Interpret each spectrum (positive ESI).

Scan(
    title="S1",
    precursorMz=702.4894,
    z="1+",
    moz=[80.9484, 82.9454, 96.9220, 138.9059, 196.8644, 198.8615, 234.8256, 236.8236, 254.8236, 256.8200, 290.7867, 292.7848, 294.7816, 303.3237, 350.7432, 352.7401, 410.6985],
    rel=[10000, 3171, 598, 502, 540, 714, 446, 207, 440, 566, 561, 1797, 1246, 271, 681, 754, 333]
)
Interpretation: Unknown. It comes off at 0.7 min.

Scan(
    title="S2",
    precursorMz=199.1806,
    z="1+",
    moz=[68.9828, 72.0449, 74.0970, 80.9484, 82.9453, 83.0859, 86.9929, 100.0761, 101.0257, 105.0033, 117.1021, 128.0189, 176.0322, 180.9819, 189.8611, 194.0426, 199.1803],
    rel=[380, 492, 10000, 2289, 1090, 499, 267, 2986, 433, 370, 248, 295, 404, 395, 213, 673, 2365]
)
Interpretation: Ion C11H23N2O+, likely [M+H]+ of C11H22N2O; structure open. Class: Organic carbonic acids and derivatives. It comes off at 0.8 min.
Peaks:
72.0449 = C3H6NO+
74.0970 = C4H12N+
83.0859 = C6H11+
100.0761 = C5H10NO+ (C6H13N lost)
199.1803 = C11H23N2O+ precursor
Chance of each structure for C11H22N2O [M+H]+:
16% 3-cyclohexyl-1,1-diethylurea, CCN(CC)C(=O)NC1CCCCC1
84% other

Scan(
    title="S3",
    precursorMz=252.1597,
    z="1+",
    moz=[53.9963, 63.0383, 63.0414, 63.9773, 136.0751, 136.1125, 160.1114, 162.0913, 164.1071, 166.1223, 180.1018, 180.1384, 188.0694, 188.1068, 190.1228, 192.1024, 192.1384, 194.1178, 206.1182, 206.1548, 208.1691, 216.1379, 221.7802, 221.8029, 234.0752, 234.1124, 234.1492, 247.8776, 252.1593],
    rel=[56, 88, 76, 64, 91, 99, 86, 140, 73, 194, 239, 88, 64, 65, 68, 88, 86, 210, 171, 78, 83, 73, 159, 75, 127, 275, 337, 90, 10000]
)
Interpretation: The ion is C14H22NO3+. It comes off at 0.9 min.
Peaks:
136.0751 = C8H10NO+
136.1125 = C9H14N+
162.0913 = C10H12NO+ (C4H10O2 lost)
164.1071 = C10H14NO+ (C4H8O2 lost)
166.1223 = C10H16NO+ (C4H6O2 lost)
180.1018 = C10H14NO2+ (C4H8O lost)
180.1384 = C11H18NO+ (C3H4O2 lost)
188.1068 = C12H14NO+ (C2H8O2 lost)
190.1228 = C12H16NO+ (C2H6O2 lost)
192.1024 = C11H14NO2+ (C3H8O lost)
192.1384 = C12H18NO+ (C2H4O2 lost)
194.1178 = C11H16NO2+ (C3H6O lost)
206.1182 = C12H16NO2+ (C2H6O lost)
206.1548 = C13H20NO+ (CH2O2 lost)
216.1379 = C14H18NO+ (2 H2O lost)
234.1492 = C14H20NO2+ (H2O lost)
252.1593 = C14H22NO3+ precursor

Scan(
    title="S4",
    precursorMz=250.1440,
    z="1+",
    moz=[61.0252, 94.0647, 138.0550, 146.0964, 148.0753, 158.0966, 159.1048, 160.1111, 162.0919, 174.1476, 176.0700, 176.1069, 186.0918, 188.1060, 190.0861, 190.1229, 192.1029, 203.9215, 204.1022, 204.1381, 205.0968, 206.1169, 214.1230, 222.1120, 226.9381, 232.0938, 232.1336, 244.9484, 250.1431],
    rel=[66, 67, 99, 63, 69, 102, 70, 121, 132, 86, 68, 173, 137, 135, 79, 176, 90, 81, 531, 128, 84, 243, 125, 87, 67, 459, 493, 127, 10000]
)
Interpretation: The ion is C14H20NO3+. It comes off at 0.9 min.
Peaks:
94.0647 = C6H8N+
138.0550 = C7H8NO2+
146.0964 = C10H12N+
148.0753 = C9H10NO+
158.0966 = C11H12N+ (C3H8O3 lost)
159.1048 = C11H13N+•
162.0919 = C10H12NO+ (C4H8O2 lost)
176.1069 = C11H14NO+ (C3H6O2 lost)
186.0918 = C12H12NO+ (C2H8O2 lost)
190.0861 = C11H12NO2+ (C3H8O lost)
190.1229 = C12H16NO+ (C2H4O2 lost)
192.1029 = C11H14NO2+ (C3H6O lost)
204.1022 = C12H14NO2+ (C2H6O lost)
204.1381 = C13H18NO+ (CH2O2 lost)
214.1230 = C14H16NO+ (2 H2O lost)
232.1336 = C14H18NO2+ (H2O lost)
250.1431 = C14H20NO3+ precursor

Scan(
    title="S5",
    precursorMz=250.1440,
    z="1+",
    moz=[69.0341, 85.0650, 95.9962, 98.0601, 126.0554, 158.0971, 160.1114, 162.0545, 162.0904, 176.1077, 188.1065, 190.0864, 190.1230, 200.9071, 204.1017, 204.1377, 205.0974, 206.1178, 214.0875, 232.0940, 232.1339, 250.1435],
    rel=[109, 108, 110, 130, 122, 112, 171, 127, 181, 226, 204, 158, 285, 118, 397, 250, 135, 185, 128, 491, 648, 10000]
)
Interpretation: The ion is C14H20NO3+. It comes off at 1.1 min.
Peaks:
69.0341 = C4H5O+
85.0650 = C5H9O+
98.0601 = C5H8NO+
126.0554 = C6H8NO2+
158.0971 = C11H12N+ (C3H8O3 lost)
162.0545 = C9H8NO2+ (C5H12O lost)
176.1077 = C11H14NO+ (C3H6O2 lost)
188.1065 = C12H14NO+ (C2H6O2 lost)
190.0864 = C11H12NO2+ (C3H8O lost)
190.1230 = C12H16NO+ (C2H4O2 lost)
204.1017 = C12H14NO2+ (C2H6O lost)
206.1178 = C12H16NO2+ (C2H4O lost)
232.1339 = C14H18NO2+ (H2O lost)
250.1435 = C14H20NO3+ precursor

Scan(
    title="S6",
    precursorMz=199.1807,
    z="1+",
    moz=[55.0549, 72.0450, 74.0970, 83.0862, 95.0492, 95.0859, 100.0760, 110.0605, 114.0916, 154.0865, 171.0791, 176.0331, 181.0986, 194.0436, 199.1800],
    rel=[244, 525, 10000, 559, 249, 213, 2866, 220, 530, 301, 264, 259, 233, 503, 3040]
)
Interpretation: Ion C11H23N2O+, likely [M+H]+ of C11H22N2O; structure open. It comes off at 1.1 min.
Peaks:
72.0450 = C3H6NO+
74.0970 = C4H12N+
83.0862 = C6H11+
100.0760 = C5H10NO+ (C6H13N lost)
114.0916 = C6H12NO+ (C5H11N lost)
199.1800 = C11H23N2O+ precursor
Chance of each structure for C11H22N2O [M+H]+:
20% 3-cyclohexyl-1,1-diethylurea, CCN(CC)C(=O)NC1CCCCC1
80% other

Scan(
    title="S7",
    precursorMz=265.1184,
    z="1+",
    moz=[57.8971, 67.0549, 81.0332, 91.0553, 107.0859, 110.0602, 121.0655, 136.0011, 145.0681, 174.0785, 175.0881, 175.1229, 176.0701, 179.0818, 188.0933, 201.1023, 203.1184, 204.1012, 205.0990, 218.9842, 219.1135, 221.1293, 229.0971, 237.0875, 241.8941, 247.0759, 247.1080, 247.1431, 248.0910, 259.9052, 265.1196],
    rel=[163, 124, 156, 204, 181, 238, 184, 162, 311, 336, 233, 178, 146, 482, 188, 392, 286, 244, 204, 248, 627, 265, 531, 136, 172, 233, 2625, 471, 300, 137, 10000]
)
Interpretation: The ion is C13H17N2O4+. It comes off at 1.2 min.
Peaks:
67.0549 = C5H7+
81.0332 = C5H5O+
91.0553 = C7H7+
107.0859 = C8H11+
110.0602 = C6H8NO+
121.0655 = C8H9O+
174.0785 = C10H10N2O+•
175.1229 = C11H15N2+ (C2H2O4 lost)
176.0701 = C10H10NO2+ (C3H7NO2 lost)
179.0818 = C9H11N2O2+ (C4H6O2 lost)
201.1023 = C12H13N2O+ (CH2O2 + H2O lost)
203.1184 = C12H15N2O+ (CH2O3 lost)
219.1135 = C12H15N2O2+ (CH2O2 lost)
221.1293 = C12H17N2O2+ (CO2 lost)
229.0971 = C13H13N2O2+ (2 H2O lost)
237.0875 = C11H13N2O4+ (C2H4 lost)
247.1080 = C13H15N2O3+ (H2O lost)
265.1196 = C13H17N2O4+ precursor

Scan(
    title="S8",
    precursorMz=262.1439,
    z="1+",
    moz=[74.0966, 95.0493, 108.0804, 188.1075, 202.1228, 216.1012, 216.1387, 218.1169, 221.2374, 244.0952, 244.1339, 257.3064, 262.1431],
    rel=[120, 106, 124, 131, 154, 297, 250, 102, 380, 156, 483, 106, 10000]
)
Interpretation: The ion is C15H20NO3+. It comes off at 1.2 min.
Peaks:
74.0966 = C4H12N+
95.0493 = C6H7O+
108.0804 = C7H10N+
188.1075 = C12H14NO+ (C3H6O2 lost)
202.1228 = C13H16NO+ (C2H4O2 lost)
216.1387 = C14H18NO+ (CH2O2 lost)
244.1339 = C15H18NO2+ (H2O lost)
262.1431 = C15H20NO3+ precursor

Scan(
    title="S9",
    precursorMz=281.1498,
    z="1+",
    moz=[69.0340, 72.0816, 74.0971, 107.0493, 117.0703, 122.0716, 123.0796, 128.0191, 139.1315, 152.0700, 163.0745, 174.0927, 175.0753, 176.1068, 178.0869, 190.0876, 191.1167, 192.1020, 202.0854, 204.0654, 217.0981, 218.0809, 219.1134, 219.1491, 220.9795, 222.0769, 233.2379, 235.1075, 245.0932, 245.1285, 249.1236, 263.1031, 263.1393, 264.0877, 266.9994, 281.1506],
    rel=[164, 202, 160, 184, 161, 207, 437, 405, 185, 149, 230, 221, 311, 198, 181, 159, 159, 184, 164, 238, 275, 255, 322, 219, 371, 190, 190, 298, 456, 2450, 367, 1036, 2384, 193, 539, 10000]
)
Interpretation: The ion is C14H21N2O4+. It comes off at 1.2 min.
Peaks:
69.0340 = C4H5O+
72.0816 = C4H10N+
74.0971 = C4H12N+
107.0493 = C7H7O+
117.0703 = C9H9+
152.0700 = C8H10NO2+
174.0927 = C11H12NO+
175.0753 = C11H11O2+
176.1068 = C11H14NO+
178.0869 = C10H12NO2+
190.0876 = C11H12NO2+ (C3H9NO2 lost)
192.1020 = C11H14NO2+ (C3H7NO2 lost)
204.0654 = C11H10NO3+ (C3H11NO lost)
217.0981 = C12H13N2O2+ (C2H8O2 lost)
218.0809 = C12H12NO3+ (C2H9NO lost)
219.1134 = C12H15N2O2+ (C2H6O2 lost)
219.1491 = C13H19N2O+ (CH2O3 lost)
222.0769 = C11H12NO4+ (C3H9N lost)
235.1075 = C12H15N2O3+ (C2H6O lost)
245.1285 = C14H17N2O2+ (2 H2O lost)
249.1236 = C13H17N2O3+ (CH4O lost)
263.1393 = C14H19N2O3+ (H2O lost)
281.1506 = C14H21N2O4+ precursor

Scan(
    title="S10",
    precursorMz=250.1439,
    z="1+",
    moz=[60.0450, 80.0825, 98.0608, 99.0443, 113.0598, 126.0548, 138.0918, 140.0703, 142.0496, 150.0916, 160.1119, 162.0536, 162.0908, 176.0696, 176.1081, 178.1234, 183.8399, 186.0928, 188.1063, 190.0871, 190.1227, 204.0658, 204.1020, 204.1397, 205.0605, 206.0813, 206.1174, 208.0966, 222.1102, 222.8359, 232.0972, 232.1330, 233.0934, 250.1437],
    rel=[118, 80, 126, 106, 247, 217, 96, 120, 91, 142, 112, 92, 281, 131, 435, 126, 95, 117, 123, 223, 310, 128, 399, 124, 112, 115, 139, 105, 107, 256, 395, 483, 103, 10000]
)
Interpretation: The ion is C14H20NO3+. It comes off at 1.2 min.
Peaks:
60.0450 = C2H6NO+
98.0608 = C5H8NO+
99.0443 = C5H7O2+
113.0598 = C6H9O2+
126.0548 = C6H8NO2+
138.0918 = C8H12NO+
140.0703 = C7H10NO2+
142.0496 = C6H8NO3+
150.0916 = C9H12NO+
160.1119 = C11H14N+ (C3H6O3 lost)
162.0908 = C10H12NO+ (C4H8O2 lost)
176.1081 = C11H14NO+ (C3H6O2 lost)
178.1234 = C11H16NO+ (C3H4O2 lost)
186.0928 = C12H12NO+ (C2H8O2 lost)
190.0871 = C11H12NO2+ (C3H8O lost)
190.1227 = C12H16NO+ (C2H4O2 lost)
204.1020 = C12H14NO2+ (C2H6O lost)
204.1397 = C13H18NO+ (CH2O2 lost)
206.0813 = C11H12NO3+ (C3H8 lost)
206.1174 = C12H16NO2+ (C2H4O lost)
208.0966 = C11H14NO3+ (C3H6 lost)
232.1330 = C14H18NO2+ (H2O lost)
250.1437 = C14H20NO3+ precursor

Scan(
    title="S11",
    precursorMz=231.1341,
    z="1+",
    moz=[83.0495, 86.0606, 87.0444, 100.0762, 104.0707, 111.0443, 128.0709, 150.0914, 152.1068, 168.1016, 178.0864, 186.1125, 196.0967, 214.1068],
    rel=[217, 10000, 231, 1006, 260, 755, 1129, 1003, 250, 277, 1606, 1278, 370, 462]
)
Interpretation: The ion is C10H19N2O4+. It comes off at 1.2 min.
Peaks:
86.0606 = C4H8NO+
100.0762 = C5H10NO+
111.0443 = C6H7O2+
128.0709 = C6H10NO2+
150.0914 = C9H12NO+ (CH7NO3 lost)
178.0864 = C10H12NO2+ (2 H2O + NH3 lost)
186.1125 = C9H16NO3+ (CH3NO lost)

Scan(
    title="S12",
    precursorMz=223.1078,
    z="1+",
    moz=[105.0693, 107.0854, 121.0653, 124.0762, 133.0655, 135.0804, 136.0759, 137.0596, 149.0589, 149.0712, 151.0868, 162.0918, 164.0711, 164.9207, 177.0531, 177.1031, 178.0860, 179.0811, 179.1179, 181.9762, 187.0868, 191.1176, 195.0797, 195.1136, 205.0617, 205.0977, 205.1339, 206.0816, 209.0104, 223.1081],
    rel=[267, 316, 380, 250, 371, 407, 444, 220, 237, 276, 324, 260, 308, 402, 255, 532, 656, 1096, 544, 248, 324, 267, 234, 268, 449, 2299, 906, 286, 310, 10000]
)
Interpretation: The ion is C11H15N2O3+. It comes off at 1.3 min.
Peaks:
105.0693 = C8H9+
107.0854 = C8H11+
121.0653 = C8H9O+
124.0762 = C7H10NO+ (C4H5NO2 lost)
133.0655 = C9H9O+ (C2H6N2O2 lost)
135.0804 = C9H11O+ (C2H4N2O2 lost)
136.0759 = C8H10NO+ (C3H5NO2 lost)
137.0596 = C8H9O2+ (C3H6N2O lost)
149.0712 = C8H9N2O+ (C3H6O2 lost)
151.0868 = C8H11N2O+ (C3H4O2 lost)
162.0918 = C10H12NO+ (CH3NO2 lost)
164.0711 = C9H10NO2+ (C2H5NO lost)
177.1031 = C10H13N2O+ (CH2O2 lost)
178.0860 = C10H12NO2+ (CH3NO lost)
179.0811 = C9H11N2O2+ (C2H4O lost)
179.1179 = C10H15N2O+ (CO2 lost)
187.0868 = C11H11N2O+ (2 H2O lost)
195.1136 = C10H15N2O2+ (CO lost)
205.0977 = C11H13N2O2+ (H2O lost)
206.0816 = C11H12NO3+ (NH3 lost)
223.1081 = C11H15N2O3+ precursor

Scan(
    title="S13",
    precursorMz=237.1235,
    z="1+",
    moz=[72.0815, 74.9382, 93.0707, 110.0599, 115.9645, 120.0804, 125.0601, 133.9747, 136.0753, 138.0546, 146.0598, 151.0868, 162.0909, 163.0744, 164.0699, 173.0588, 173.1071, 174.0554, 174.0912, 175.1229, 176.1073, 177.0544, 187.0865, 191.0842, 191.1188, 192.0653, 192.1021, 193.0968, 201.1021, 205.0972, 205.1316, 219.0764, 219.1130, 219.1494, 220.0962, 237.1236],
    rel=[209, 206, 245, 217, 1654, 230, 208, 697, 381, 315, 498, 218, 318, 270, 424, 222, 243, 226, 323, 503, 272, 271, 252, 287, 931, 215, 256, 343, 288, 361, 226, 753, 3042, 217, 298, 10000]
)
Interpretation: The ion is C12H17N2O3+. It comes off at 1.3 min.
Peaks:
72.0815 = C4H10N+
93.0707 = C7H9+
110.0599 = C6H8NO+
120.0804 = C8H10N+
125.0601 = C7H9O2+
136.0753 = C8H10NO+
138.0546 = C7H8NO2+ (C5H9NO lost)
146.0598 = C9H8NO+ (C3H9NO2 lost)
151.0868 = C8H11N2O+ (C4H6O2 lost)
162.0909 = C10H12NO+ (C2H5NO2 lost)
173.1071 = C11H13N2+ (CH2O2 + H2O lost)
174.0554 = C10H8NO2+ (C2H9NO lost)
174.0912 = C11H12NO+ (CH5NO2 lost)
175.1229 = C11H15N2+ (CH2O3 lost)
176.1073 = C11H14NO+ (CH3NO2 lost)
177.0544 = C10H9O3+ (C2H8N2 lost)
187.0865 = C11H11N2O+ (CH6O2 lost)
191.1188 = C11H15N2O+ (CH2O2 lost)
192.0653 = C10H10NO3+ (C2H7N lost)
192.1021 = C11H14NO2+ (CH3NO lost)
193.0968 = C10H13N2O2+ (C2H4O lost)
201.1021 = C12H13N2O+ (2 H2O lost)
205.0972 = C11H13N2O2+ (CH4O lost)
219.1130 = C12H15N2O2+ (H2O lost)
237.1236 = C12H17N2O3+ precursor

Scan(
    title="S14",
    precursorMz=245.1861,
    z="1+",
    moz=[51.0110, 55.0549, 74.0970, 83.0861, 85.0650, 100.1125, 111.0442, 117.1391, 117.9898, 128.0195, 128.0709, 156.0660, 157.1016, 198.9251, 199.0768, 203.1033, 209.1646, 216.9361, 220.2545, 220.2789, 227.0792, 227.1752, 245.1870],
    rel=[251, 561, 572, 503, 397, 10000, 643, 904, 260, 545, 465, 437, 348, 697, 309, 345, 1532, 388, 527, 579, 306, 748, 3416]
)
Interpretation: Ion C12H25N2O3+, likely [M+H]+ of C12H24N2O3; structure open. It comes off at 1.3 min.
Peaks:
55.0549 = C4H7+
74.0970 = C4H12N+
83.0861 = C6H11+
100.1125 = C6H14N+
111.0442 = C6H7O2+
117.1391 = C6H17N2+
128.0709 = C6H10NO2+
209.1646 = C12H21N2O+ (2 H2O lost)
227.1752 = C12H23N2O2+ (H2O lost)
245.1870 = C12H25N2O3+ precursor
Chance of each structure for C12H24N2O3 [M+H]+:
22% 6-(6-aminohexylamino)-6-oxohexanoic acid, NCCCCCCNC(=O)CCCCC(=O)O (in silico)
78% other

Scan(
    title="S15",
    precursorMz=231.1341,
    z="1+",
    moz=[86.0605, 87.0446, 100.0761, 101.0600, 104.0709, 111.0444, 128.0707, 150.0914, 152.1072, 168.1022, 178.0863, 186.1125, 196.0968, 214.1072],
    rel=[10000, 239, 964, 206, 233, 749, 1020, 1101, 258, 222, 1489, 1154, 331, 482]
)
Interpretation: The ion is C10H19N2O4+. It comes off at 1.3 min.
Peaks:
86.0605 = C4H8NO+
100.0761 = C5H10NO+
111.0444 = C6H7O2+
128.0707 = C6H10NO2+
150.0914 = C9H12NO+ (CH7NO3 lost)
178.0863 = C10H12NO2+ (2 H2O + NH3 lost)
186.1125 = C9H16NO3+ (CH3NO lost)
214.1072 = C10H16NO4+ (NH3 lost)

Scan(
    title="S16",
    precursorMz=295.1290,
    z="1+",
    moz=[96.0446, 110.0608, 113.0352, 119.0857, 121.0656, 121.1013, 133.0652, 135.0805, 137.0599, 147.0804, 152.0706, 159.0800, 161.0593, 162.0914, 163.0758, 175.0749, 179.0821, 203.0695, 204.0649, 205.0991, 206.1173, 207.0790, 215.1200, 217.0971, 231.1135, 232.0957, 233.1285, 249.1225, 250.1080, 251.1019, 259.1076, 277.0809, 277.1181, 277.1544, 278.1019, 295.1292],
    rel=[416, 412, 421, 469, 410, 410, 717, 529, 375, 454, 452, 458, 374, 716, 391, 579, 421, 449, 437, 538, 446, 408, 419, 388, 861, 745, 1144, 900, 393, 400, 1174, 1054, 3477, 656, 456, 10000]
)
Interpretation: The ion is C14H19N2O5+. It comes off at 1.3 min.
Peaks:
96.0446 = C5H6NO+
110.0608 = C6H8NO+
113.0352 = C4H5N2O2+
119.0857 = C9H11+
121.0656 = C8H9O+
121.1013 = C9H13+
133.0652 = C9H9O+
135.0805 = C9H11O+
137.0599 = C8H9O2+
147.0804 = C10H11O+
152.0706 = C8H10NO2+
159.0800 = C11H11O+
161.0593 = C10H9O2+
162.0914 = C10H12NO+
163.0758 = C10H11O2+
175.0749 = C11H11O2+
179.0821 = C9H11N2O2+
206.1173 = C12H16NO2+ (C2H3NO3 lost)
217.0971 = C12H13N2O2+ (C2H6O3 lost)
231.1135 = C13H15N2O2+ (CH2O2 + H2O lost)
233.1285 = C13H17N2O2+ (CH2O3 lost)
250.1080 = C13H16NO4+ (CH3NO lost)
259.1076 = C14H15N2O3+ (2 H2O lost)
277.1181 = C14H17N2O4+ (H2O lost)
295.1292 = C14H19N2O5+ precursor

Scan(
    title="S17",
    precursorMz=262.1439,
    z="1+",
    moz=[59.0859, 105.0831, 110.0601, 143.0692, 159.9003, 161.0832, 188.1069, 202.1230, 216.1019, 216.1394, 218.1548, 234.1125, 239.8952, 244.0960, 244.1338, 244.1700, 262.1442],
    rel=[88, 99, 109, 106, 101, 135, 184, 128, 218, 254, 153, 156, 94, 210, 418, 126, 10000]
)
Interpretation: The ion is C15H20NO3+. It comes off at 1.4 min.
Peaks:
59.0859 = C4H11+
110.0601 = C6H8NO+
161.0832 = C10H11NO+•
188.1069 = C12H14NO+ (C3H6O2 lost)
202.1230 = C13H16NO+ (C2H4O2 lost)
216.1019 = C13H14NO2+ (C2H6O lost)
216.1394 = C14H18NO+ (CH2O2 lost)
218.1548 = C14H20NO+ (CO2 lost)
234.1125 = C13H16NO3+ (C2H4 lost)
244.1338 = C15H18NO2+ (H2O lost)
262.1442 = C15H20NO3+ precursor

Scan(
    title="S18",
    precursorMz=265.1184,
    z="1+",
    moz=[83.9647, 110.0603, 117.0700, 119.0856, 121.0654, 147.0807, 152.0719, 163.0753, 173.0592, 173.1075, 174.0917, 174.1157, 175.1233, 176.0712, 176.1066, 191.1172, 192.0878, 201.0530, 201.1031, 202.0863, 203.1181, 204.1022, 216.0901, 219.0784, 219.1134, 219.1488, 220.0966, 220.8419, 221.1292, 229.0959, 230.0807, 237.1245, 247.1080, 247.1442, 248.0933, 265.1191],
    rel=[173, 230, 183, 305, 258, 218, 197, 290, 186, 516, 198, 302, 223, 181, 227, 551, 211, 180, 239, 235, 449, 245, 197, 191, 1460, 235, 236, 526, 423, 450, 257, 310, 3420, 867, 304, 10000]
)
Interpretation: The ion is C13H17N2O4+. It comes off at 1.4 min.
Peaks:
110.0603 = C6H8NO+
117.0700 = C9H9+
119.0856 = C9H11+
121.0654 = C8H9O+
147.0807 = C10H11O+
152.0719 = C8H10NO2+
163.0753 = C10H11O2+
173.1075 = C11H13N2+ (C2H4O4 lost)
174.0917 = C11H12NO+ (C2H5NO3 lost)
175.1233 = C11H15N2+ (C2H2O4 lost)
176.0712 = C10H10NO2+ (C3H7NO2 lost)
176.1066 = C11H14NO+ (C2H3NO3 lost)
201.1031 = C12H13N2O+ (CH2O2 + H2O lost)
202.0863 = C12H12NO2+ (CH5NO2 lost)
203.1181 = C12H15N2O+ (CH2O3 lost)
204.1022 = C12H14NO2+ (CH3NO2 lost)
219.1134 = C12H15N2O2+ (CH2O2 lost)
220.0966 = C12H14NO3+ (CH3NO lost)
221.1292 = C12H17N2O2+ (CO2 lost)
237.1245 = C12H17N2O3+ (CO lost)
247.1080 = C13H15N2O3+ (H2O lost)
248.0933 = C13H14NO4+ (NH3 lost)
265.1191 = C13H17N2O4+ precursor

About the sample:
Source given for the study: environmental samples
Instrument: Q Exactive
Preparation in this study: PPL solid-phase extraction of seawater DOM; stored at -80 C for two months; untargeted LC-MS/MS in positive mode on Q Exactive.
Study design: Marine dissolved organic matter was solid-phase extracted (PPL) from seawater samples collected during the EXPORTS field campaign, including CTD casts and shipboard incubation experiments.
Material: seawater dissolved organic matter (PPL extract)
Method: LC-MS/MS positive mode, Q Exactive
Setting: shipboard incubation experiment
Project: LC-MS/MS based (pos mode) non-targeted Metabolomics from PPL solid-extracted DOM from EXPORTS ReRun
